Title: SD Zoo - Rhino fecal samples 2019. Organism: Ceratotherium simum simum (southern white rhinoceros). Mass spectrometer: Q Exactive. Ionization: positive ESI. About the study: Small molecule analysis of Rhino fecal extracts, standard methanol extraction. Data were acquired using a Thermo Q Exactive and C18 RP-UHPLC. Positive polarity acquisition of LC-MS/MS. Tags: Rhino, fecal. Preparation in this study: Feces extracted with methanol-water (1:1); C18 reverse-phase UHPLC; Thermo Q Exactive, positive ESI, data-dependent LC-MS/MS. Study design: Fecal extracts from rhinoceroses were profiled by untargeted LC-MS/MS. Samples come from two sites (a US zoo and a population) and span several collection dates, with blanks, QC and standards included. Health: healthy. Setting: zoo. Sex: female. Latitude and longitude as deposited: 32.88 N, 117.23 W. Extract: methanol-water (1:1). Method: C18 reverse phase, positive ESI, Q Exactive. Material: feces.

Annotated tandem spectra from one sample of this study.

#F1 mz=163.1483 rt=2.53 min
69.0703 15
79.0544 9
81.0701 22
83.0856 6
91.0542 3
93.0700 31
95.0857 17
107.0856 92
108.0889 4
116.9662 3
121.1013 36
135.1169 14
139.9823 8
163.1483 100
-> Composition C12H19+; not identified further.
Fragment ions: 69.0703 = C5H9+; 79.0544 = C6H7+; 81.0701 = C6H9+; 83.0856 = C6H11+; 93.0700 = C7H9+; 95.0857 = C7H11+; 107.0856 = C8H11+; 121.1013 = C9H13+; 135.1169 = C10H15+; 163.1483 = C12H19+ precursor

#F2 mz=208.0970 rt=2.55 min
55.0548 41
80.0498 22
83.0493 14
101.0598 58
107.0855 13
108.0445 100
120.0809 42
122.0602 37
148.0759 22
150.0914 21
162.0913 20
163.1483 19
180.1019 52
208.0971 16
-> Composition C11H14NO3+; not identified further.
Structure candidates, most likely first: 5-[2-formyl-5-(hydroxymethyl)pyrrol-1-yl]pentanoic acid, O=Cc1ccc(CO)n1CCCCC(=O)O as [M+H-H2O]+ (in silico), p=6%; CC(C)C1C(=O)OCc2ccc(C=O)n21 as [M+H]+, p=6%; CC(CC(=O)O)Cn1c(C=O)ccc1CO as [M+H-H2O]+ (in silico), p=3%; not listed, p=85%
Fragment ions: 55.0548 = C4H7+; 80.0498 = C5H6N+; 83.0493 = C5H7O+; 101.0598 = C5H9O2+; 107.0855 = C8H11+; 108.0445 = C6H6NO+; 120.0809 = C8H10N+; 122.0602 = C7H8NO+; 148.0759 = C9H10NO+; 150.0914 = C9H12NO+; 162.0913 = C10H12NO+; 180.1019 = C10H14NO2+; 208.0971 = C11H14NO3+ precursor

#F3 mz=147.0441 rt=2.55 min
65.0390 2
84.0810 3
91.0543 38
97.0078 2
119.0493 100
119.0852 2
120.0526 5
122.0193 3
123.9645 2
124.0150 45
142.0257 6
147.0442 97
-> Composition C9H7O2+; not identified further.
Fragment ions: 91.0543 = C7H7+; 119.0493 = C8H7O+; 147.0442 = C9H7O2+ precursor

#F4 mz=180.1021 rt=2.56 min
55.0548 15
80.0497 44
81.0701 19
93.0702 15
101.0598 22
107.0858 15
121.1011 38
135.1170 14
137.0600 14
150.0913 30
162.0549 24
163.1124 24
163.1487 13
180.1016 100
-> Composition C10H14NO2+; not identified further.
Fragment ions: 55.0548 = C4H7+; 80.0497 = C5H6N+; 81.0701 = C6H9+; 93.0702 = C7H9+; 101.0598 = C5H9O2+; 107.0858 = C8H11+; 121.1011 = C9H13+; 137.0600 = C8H9O2+; 150.0913 = C9H12NO+; 180.1016 = C10H14NO2+ precursor

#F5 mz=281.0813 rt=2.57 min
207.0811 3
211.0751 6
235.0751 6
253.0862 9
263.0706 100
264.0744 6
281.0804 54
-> Composition C17H13O4+; not identified further.
Fragment ions: 211.0751 = C14H11O2+; 235.0751 = C16H11O2+; 253.0862 = C16H13O3+; 263.0706 = C17H11O3+; 281.0804 = C17H13O4+ precursor
